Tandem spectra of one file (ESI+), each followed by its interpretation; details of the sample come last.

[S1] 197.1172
strong (>30%): 197.117 [C11H17O3+ precursor] 179.107 [C11H15O2+ (H2O lost)] 137.096 [C9H13O+ (C2H4O2 lost)] 133.101 [C10H13+ (CH2O2 + H2O lost)] 123.080 95.085 [C7H11+] 109.101 [C8H13+ (C3H4O3 lost)] 135.117 [C10H15+ (CH2O3 lost)]
medium (5-30%): 161.096 [C11H13O+ (2 H2O lost)] 81.070 [C6H9+] 107.085 [C8H11+ (C3H6O3 lost)] 109.065 [C7H9O+ (C4H8O2 lost)] 151.112 [C10H15O+ (CH2O2 lost)] 137.060 [C8H9O2+ (C3H8O lost)] 139.075 [C8H11O2+ (C3H6O lost)] 151.075 [C9H11O2+ (C2H6O lost)] 97.065 [C6H9O+] 119.085 [C9H11+ (C2H6O3 lost)]
-> Composition C11H17O3+; not identified further. Confidence 1.00. tR 0.4 min.

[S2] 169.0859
strong (>30%): 109.065 [C7H9O+ (C2H4O2 lost)] 123.080 81.070 [C6H9+ (C3H4O3 lost)]
medium (5-30%): 169.086 [C9H13O3+ precursor] 111.044 [C6H7O2+ (C3H6O lost)] 43.018 [C2H3O+] 123.117 127.075 [C7H11O2+ (C2H2O lost)] 141.091 [C8H13O2+ (CO lost)] 151.075 [C9H11O2+ (H2O lost)] 95.086 [C7H11+ (C2H2O3 lost)]
weak (<5%): 140.982 109.101 99.080 [C6H11O+ (C3H2O2 lost)]
-> C9H13O3+; most likely C9H12O3 as [M+H]+. No structure assigned. Confidence 0.82. tR 0.5 min.
Candidates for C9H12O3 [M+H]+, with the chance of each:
3-methyl-2-(3-oxobutyl)-2H-furan-5-one, CC(=O)CCC1OC(=O)C=C1C 0.27
3,5-dimethyl-5-(2-oxopropyl)furan-2-one, CC(=O)CC1(C)C=C(C)C(=O)O1 0.14
CC(=O)CCC1=C(C)COC1=O (in silico) 0.05
other 0.54

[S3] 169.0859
strong (>30%): 109.065 [C7H9O+ (C2H4O2 lost)] 123.080 81.070 [C6H9+ (C3H4O3 lost)]
medium (5-30%): 169.086 [C9H13O3+ precursor] 111.044 [C6H7O2+ (C3H6O lost)] 43.018 [C2H3O+] 151.075 [C9H11O2+ (H2O lost)] 127.075 [C7H11O2+ (C2H2O lost)] 95.086 [C7H11+ (C2H2O3 lost)] 141.091 [C8H13O2+ (CO lost)] 123.117
weak (<5%): 109.101 140.982 117.966
-> C9H13O3+; most likely C9H12O3 as [M+H]+. No structure assigned. Confidence 0.82. tR 0.6 min.
Candidates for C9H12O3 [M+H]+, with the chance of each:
3-methyl-2-(3-oxobutyl)-2H-furan-5-one, CC(=O)CCC1OC(=O)C=C1C 0.27
3,5-dimethyl-5-(2-oxopropyl)furan-2-one, CC(=O)CC1(C)C=C(C)C(=O)O1 0.14
CC(=O)CCC1=C(C)COC1=O (in silico) 0.05
other 0.54

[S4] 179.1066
strong (>30%): 179.107 [C11H15O2+ precursor] 137.096 [C9H13O+ (C2H2O lost)] 161.096 [C11H13O+ (H2O lost)]
medium (5-30%): 133.101 [C10H13+ (CH2O2 lost)] 119.085 [C9H11+ (C2H4O2 lost)] 95.085 [C7H11+ (C4H4O2 lost)] 43.018 [C2H3O+] 121.101 109.101 [C8H13+ (C3H2O2 lost)] 105.070 [C8H9+ (C3H6O2 lost)] 109.065 [C7H9O+ (C4H6O lost)] 161.132 107.085 [C8H11+ (C3H4O2 lost)] 161.060 133.065 [C9H9O+ (C2H6O lost)] 81.070 [C6H9+ (C5H6O2 lost)] 137.060 [C8H9O2+ (C3H6 lost)] 123.080
-> Composition C11H15O2+; not identified further. Confidence 1.00. tR 0.6 min.

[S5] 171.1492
strong (>30%): 171.149 [C9H19N2O+ precursor] 89.071 [C3H9N2O+ (C6H10 lost)] 72.044 [C3H6NO+ (C6H13N lost)] 46.065 [C2H8N+]
medium (5-30%): 83.086 [C6H11+ (C3H8N2O lost)] 111.080 [C7H11O+ (C2H8N2 lost)] 111.044 125.096 [C8H13O+ (CH6N2 lost)] 55.054 [C4H7+] 142.982 93.070 [C7H9+ (C2H10N2O lost)] 69.070 [C5H9+] 153.091 107.086 [C8H11+ (CH8N2O lost)] 153.055 43.018 [C2H3O+] 97.065 [C6H9O+ (C3H10N2 lost)] 116.966
-> C9H19N2O+; most likely C9H18N2O as [M+H]+. No structure assigned. Confidence 0.95. tR 0.6 min.
Candidates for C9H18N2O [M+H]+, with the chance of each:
3-Cyclohexyl-1,1-dimethylurea, CN(C)C(=O)NC1CCCCC1 0.38
other 0.62

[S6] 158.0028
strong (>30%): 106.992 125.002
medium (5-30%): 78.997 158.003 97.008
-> Not annotated. tR 0.6 min.

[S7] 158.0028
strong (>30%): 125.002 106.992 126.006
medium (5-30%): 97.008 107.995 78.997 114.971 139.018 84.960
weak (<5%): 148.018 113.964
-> Not annotated. tR 0.7 min.

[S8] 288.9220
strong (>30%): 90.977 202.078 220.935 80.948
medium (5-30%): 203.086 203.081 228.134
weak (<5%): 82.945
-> Not annotated. tR 0.7 min.

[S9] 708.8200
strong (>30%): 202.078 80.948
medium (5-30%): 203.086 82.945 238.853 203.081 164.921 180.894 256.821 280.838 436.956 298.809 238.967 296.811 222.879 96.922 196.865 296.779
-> Unknown. tR 0.7 min.

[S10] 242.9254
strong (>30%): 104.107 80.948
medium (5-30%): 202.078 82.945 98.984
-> No annotation. tR 0.7 min.

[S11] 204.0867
strong (>30%): 138.055 [C7H8NO2+ (CH6O3 lost)] 126.055 [C6H8NO2+ (C2H6O3 lost)] 144.065 [C6H10NO3+ (C2H4O2 lost)]
medium (5-30%): 84.044 [C4H6NO+] 168.065 [C8H10NO3+ (2 H2O lost)] 202.078 98.060 [C5H8NO+] 186.076 [C8H12NO4+ (H2O lost)] 204.087 [C8H14NO5+ precursor] 96.044 [C5H6NO+] 97.028 [C5H5O2+] 60.044 [C2H6NO+]
weak (<5%): 127.039 [C6H7O3+ (C2H7NO2 lost)]
-> Composition C8H14NO5+; not identified further. Likely class: Organooxygen compounds. May be an in-source fragment. Confidence 1.00. tR 0.8 min.

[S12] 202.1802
strong (>30%): 202.180 [C11H24NO2+ precursor] 102.091 [C5H12NO+]
medium (5-30%): 62.060 [C2H8NO+] 128.071 84.044 [C4H6NO+] 142.086 75.044 [C3H7O2+]
weak (<5%): 99.044 [C5H7O2+] 98.060 [C5H8NO+] 124.076 126.055 184.097 85.065 [C5H9O+] 111.044 60.044 [C2H6NO+] 125.060 110.060 97.065 [C6H9O+]
-> Composition C11H24NO2+; not identified further. Confidence 0.98. tR 0.8 min.
Candidates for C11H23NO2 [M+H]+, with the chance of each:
4-Hydroxy-1-(2-hydroxyethyl)-2,2,6,6-tetramethylpiperidine, CC1(C)CC(O)CC(C)(C)N1CCO 0.15
other 0.85

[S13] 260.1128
strong (>30%): 260.113 [C11H18NO6+ precursor]
medium (5-30%): 214.108 [C10H16NO4+ (CH2O2 lost)] 152.071 [C8H10NO2+] 182.081 [C9H12NO3+ (C2H6O3 lost)] 224.092 [C11H14NO4+ (2 H2O lost)] 154.086 [C8H12NO2+] 160.097 [C7H14NO3+] 200.092 [C9H14NO4+ (C2H4O2 lost)]
weak (<5%): 186.076 [C8H12NO4+ (C3H6O2 lost)] 136.076 [C8H10NO+] 212.092 [C10H14NO4+ (CH4O2 lost)] 242.102 [C11H16NO5+ (H2O lost)] 210.076 [C10H12NO4+ (CH6O2 lost)] 180.066 [C9H10NO3+ (C2H8O3 lost)] 122.060 [C7H8NO+] 125.060 [C7H9O2+] 164.071 [C9H10NO2+ (C2H8O4 lost)] 124.076 [C7H10NO+]
-> C11H18NO6+; most likely C11H17NO6 as [M+H]+. No structure assigned. Confidence 0.97. tR 0.9 min.

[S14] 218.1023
strong (>30%): 138.055 [C7H8NO2+ (C2H8O3 lost)] 126.055 [C6H8NO2+ (C3H8O3 lost)]
medium (5-30%): 84.044 [C4H6NO+] 168.065 [C8H10NO3+ (CH6O2 lost)] 218.102 [C9H16NO5+ precursor] 144.065 [C6H10NO3+ (C3H6O2 lost)] 98.060 [C5H8NO+] 96.044 [C5H6NO+] 158.081 [C7H12NO3+ (C2H4O2 lost)] 140.070 [C7H10NO2+ (C2H6O3 lost)] 172.943 99.044 [C5H7O2+] 200.092 [C9H14NO4+ (H2O lost)] 111.044 [C6H7O2+] 182.081 [C9H12NO3+ (2 H2O lost)] 186.076 [C8H12NO4+ (CH4O lost)] 85.028 [C4H5O2+] 190.953
-> Composition C9H16NO5+; not identified further. May be an in-source fragment. Confidence 1.00. tR 0.9 min.

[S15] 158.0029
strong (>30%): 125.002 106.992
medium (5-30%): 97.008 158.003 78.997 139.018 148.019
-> No annotation. tR 0.9 min.

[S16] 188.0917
strong (>30%): 128.071 [C6H10NO2+ (C2H4O2 lost)] 84.044 [C4H6NO+] 111.044 [C6H7O2+ (C2H7NO2 lost)] 188.092 [C8H14NO4+ precursor] 170.081 [C8H12NO3+ (H2O lost)] 85.028 [C4H5O2+] 126.055 [C6H8NO2+ (C2H6O2 lost)] 83.049 [C5H7O+] 60.044 [C2H6NO+]
medium (5-30%): 164.961 129.055 [C6H9O3+ (C2H5NO lost)] 110.060 [C6H8NO+ (C2H6O3 lost)] 146.081 [C6H12NO3+ (C2H2O lost)] 72.044 [C3H6NO+] 174.004 86.060 [C4H8NO+] 82.065 [C5H8N+] 152.071 [C8H10NO2+ (2 H2O lost)]
-> Composition C8H14NO4+; not identified further. Likely class: Organooxygen compounds. Confidence 1.00. tR 1.0 min.

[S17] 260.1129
strong (>30%): 260.113 [C11H18NO6+ precursor]
medium (5-30%): 214.107 [C10H16NO4+ (CH2O2 lost)] 152.071 [C8H10NO2+] 182.081 [C9H12NO3+ (C2H6O3 lost)] 224.092 [C11H14NO4+ (2 H2O lost)] 154.086 [C8H12NO2+] 160.097 [C7H14NO3+] 200.092 [C9H14NO4+ (C2H4O2 lost)] 186.076 [C8H12NO4+ (C3H6O2 lost)]
weak (<5%): 242.102 [C11H16NO5+ (H2O lost)] 202.078 136.076 [C8H10NO+] 212.092 [C10H14NO4+ (CH4O2 lost)] 122.060 [C7H8NO+] 164.071 [C9H10NO2+ (C2H8O4 lost)] 180.065 [C9H10NO3+ (C2H8O3 lost)] 210.076 [C10H12NO4+ (CH6O2 lost)] 100.076 [C5H10NO+]
-> Composition C11H18NO6+; not identified further. Confidence 1.00. tR 1.0 min.

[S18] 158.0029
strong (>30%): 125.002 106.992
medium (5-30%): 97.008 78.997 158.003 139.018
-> Unknown. tR 1.0 min.

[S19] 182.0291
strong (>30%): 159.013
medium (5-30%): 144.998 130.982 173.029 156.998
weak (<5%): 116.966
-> Unassigned. tR 1.0 min.

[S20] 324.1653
strong (>30%): 292.139 [C12H22NO7+ (CH4O lost)] 146.081 [C6H12NO3+] 324.165 [C13H26NO8+ precursor] 130.086 [C6H12NO2+] 306.155 [C13H24NO7+ (H2O lost)] 160.097 [C7H14NO3+] 202.078
medium (5-30%): 74.060 [C3H8NO+] 116.071 [C5H10NO2+] 274.128 [C12H20NO6+ (CH6O2 lost)] 118.086 [C5H12NO2+] 87.044 [C4H7O2+] 98.060 [C5H8NO+] 84.044 [C4H6NO+] 128.071 [C6H10NO2+] 85.028 [C4H5O2+] 110.060 [C6H8NO+] 88.076 [C4H10NO+]
-> Composition C13H26NO8+; not identified further. Likely class: Organooxygen compounds. Confidence 1.00. tR 1.1 min.

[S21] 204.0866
strong (>30%): 138.055 [C7H8NO2+ (CH6O3 lost)] 126.055 [C6H8NO2+ (C2H6O3 lost)] 144.066 [C6H10NO3+ (C2H4O2 lost)]
medium (5-30%): 168.066 [C8H10NO3+ (2 H2O lost)] 84.044 [C4H6NO+] 98.060 [C5H8NO+] 186.076 [C8H12NO4+ (H2O lost)] 96.044 [C5H6NO+] 202.078 204.087 [C8H14NO5+ precursor]
weak (<5%): 109.028 [C6H5O2+ (C2H9NO3 lost)]
-> Composition C8H14NO5+; not identified further. Likely class: Organooxygen compounds. May be an in-source fragment. Confidence 1.00. tR 1.1 min.

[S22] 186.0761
strong (>30%): 138.055 [C7H8NO2+ (CH4O2 lost)] 144.066 [C6H10NO3+ (C2H2O lost)] 186.076 [C8H12NO4+ precursor] 126.055 [C6H8NO2+ (C2H4O2 lost)]
medium (5-30%): 168.066 [C8H10NO3+ (H2O lost)] 98.060 [C5H8NO+ (C3H4O3 lost)] 96.044 [C5H6NO+ (C3H6O3 lost)] 84.044 [C4H6NO+] 109.028 [C6H5O2+ (C2H7NO2 lost)]
weak (<5%): 127.039 [C6H7O3+ (C2H5NO lost)] 97.028 [C5H5O2+ (C3H7NO2 lost)]
-> Composition C8H12NO4+; not identified further. Likely class: Organooxygen compounds. May be an in-source fragment. Confidence 1.00. tR 1.1 min.

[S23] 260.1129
strong (>30%): 260.113 [C11H18NO6+ precursor]
medium (5-30%): 214.107 [C10H16NO4+ (CH2O2 lost)] 152.071 [C8H10NO2+] 182.081 [C9H12NO3+ (C2H6O3 lost)] 88.076 [C4H10NO+] 224.092 [C11H14NO4+ (2 H2O lost)] 154.086 [C8H12NO2+] 160.097 [C7H14NO3+] 242.102 [C11H16NO5+ (H2O lost)] 200.092 [C9H14NO4+ (C2H4O2 lost)] 202.078 84.081 [C5H10N+]
weak (<5%): 212.092 [C10H14NO4+ (CH4O2 lost)] 186.076 [C8H12NO4+ (C3H6O2 lost)] 122.060 [C7H8NO+] 164.071 [C9H10NO2+ (C2H8O4 lost)] 136.076 [C8H10NO+] 210.076 [C10H12NO4+ (CH6O2 lost)]
-> C11H18NO6+; most likely C11H17NO6 as [M+H]+. No structure assigned. Likely class: Carboxylic acids and derivatives. Confidence 0.95. tR 1.1 min.

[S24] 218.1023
strong (>30%): 138.055 [C7H8NO2+ (C2H8O3 lost)]
medium (5-30%): 126.055 [C6H8NO2+ (C3H8O3 lost)] 168.065 [C8H10NO3+ (CH6O2 lost)] 96.044 [C5H6NO+] 84.044 [C4H6NO+] 218.102 [C9H16NO5+ precursor] 98.060 [C5H8NO+] 158.081 [C7H12NO3+ (C2H4O2 lost)]
-> Composition C9H16NO5+; not identified further. Likely class: Organooxygen compounds. May be an in-source fragment. Confidence 1.00. tR 1.1 min.

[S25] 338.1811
strong (>30%): 160.097 [C7H14NO3+] 338.181 [C14H28NO8+ precursor] 306.155 [C13H24NO7+ (CH4O lost)] 174.113 [C8H16NO3+] 320.170 [C14H26NO7+ (H2O lost)] 130.086 [C6H12NO2+] 88.076 [C4H10NO+]
medium (5-30%): 202.078 87.044 [C4H7O2+] 292.116 58.065 [C3H8N+] 98.060 [C5H8NO+] 74.060 [C3H8NO+] 102.055 [C4H8NO2+] 132.102 [C6H14NO2+] 142.086 [C7H12NO2+] 118.086 [C5H12NO2+] 84.044 [C4H6NO+]
-> Composition C14H28NO8+; not identified further. Likely class: Organooxygen compounds. Confidence 0.99. tR 1.1 min.

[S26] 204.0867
strong (>30%): 138.055 [C7H8NO2+ (CH6O3 lost)] 126.055 [C6H8NO2+ (C2H6O3 lost)] 144.066 [C6H10NO3+ (C2H4O2 lost)] 84.044 [C4H6NO+] 204.087 [C8H14NO5+ precursor] 111.044 [C6H7O2+ (C2H7NO3 lost)]
medium (5-30%): 186.076 [C8H12NO4+ (H2O lost)] 202.078 168.065 [C8H10NO3+ (2 H2O lost)] 98.060 [C5H8NO+] 83.049 [C5H7O+] 60.044 [C2H6NO+] 187.087 76.039 [C2H6NO2+] 96.044 [C5H6NO+] 69.033 [C4H5O+] 97.028 [C5H5O2+] 128.071 [C6H10NO2+ (C2H4O3 lost)]
-> Composition C8H14NO5+; not identified further. Confidence 1.00. tR 1.2 min.

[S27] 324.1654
strong (>30%): 324.166 [C13H26NO8+ precursor] 130.086 [C6H12NO2+] 306.155 [C13H24NO7+ (H2O lost)] 292.139 [C12H22NO7+ (CH4O lost)] 74.060 [C3H8NO+] 146.081 [C6H12NO3+] 274.129 [C12H20NO6+ (CH6O2 lost)] 202.078
medium (5-30%): 87.044 [C4H7O2+] 116.071 [C5H10NO2+] 98.060 [C5H8NO+] 85.028 [C4H5O2+] 127.039 [C6H7O3+] 131.070 [C6H11O3+] 160.097 [C7H14NO3+] 84.044 [C4H6NO+] 99.044 [C5H7O2+] 73.065 [C4H9O+]
-> C13H26NO8+; most likely C13H25NO8 as [M+H]+. No structure assigned. Confidence 0.95. tR 1.2 min.

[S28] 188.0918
strong (>30%): 128.071 [C6H10NO2+ (C2H4O2 lost)] 85.028 [C4H5O2+] 84.044 [C4H6NO+] 111.044 [C6H7O2+ (C2H7NO2 lost)] 188.092 [C8H14NO4+ precursor] 60.044 [C2H6NO+] 126.055 [C6H8NO2+ (C2H6O2 lost)] 170.081 [C8H12NO3+ (H2O lost)] 129.055 [C6H9O3+ (C2H5NO lost)] 83.049 [C5H7O+]
medium (5-30%): 146.081 [C6H12NO3+ (C2H2O lost)] 72.044 [C3H6NO+] 110.060 [C6H8NO+ (C2H6O3 lost)] 86.060 [C4H8NO+] 87.044 [C4H7O2+] 82.065 [C5H8N+] 152.071 [C8H10NO2+ (2 H2O lost)] 61.028 [C2H5O2+]
-> Composition C8H14NO4+; not identified further. Likely class: Organooxygen compounds. Confidence 1.00. tR 1.2 min.

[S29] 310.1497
strong (>30%): 158.081 [C7H12NO3+] 218.102 [C9H16NO5+ (C3H8O3 lost)] 310.150 [C12H24NO8+ precursor] 148.097 [C6H14NO3+] 74.060 [C3H8NO+] 103.039 [C4H7O3+]
medium (5-30%): 130.086 [C6H12NO2+] 144.065 [C6H10NO3+] 202.078 57.034 [C3H5O+] 116.071 [C5H10NO2+] 98.060 [C5H8NO+] 278.123 [C11H20NO7+ (CH4O lost)] 87.044 [C4H7O2+]
weak (<5%): 56.049 [C3H6N+] 75.044 [C3H7O2+] 292.139 [C12H22NO7+ (H2O lost)] 146.081 [C6H12NO3+]
-> Composition C12H24NO8+; not identified further. Confidence 0.97. tR 1.2 min.

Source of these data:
Source given for the study: environmental samples
Study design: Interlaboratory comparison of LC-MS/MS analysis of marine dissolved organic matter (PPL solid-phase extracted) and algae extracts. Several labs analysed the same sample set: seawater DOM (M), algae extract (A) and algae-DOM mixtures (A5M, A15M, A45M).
This injection: material: algae extract 15% in marine DOM; extract: PPL solid-phase extraction; method: laboratory 19
Dataset: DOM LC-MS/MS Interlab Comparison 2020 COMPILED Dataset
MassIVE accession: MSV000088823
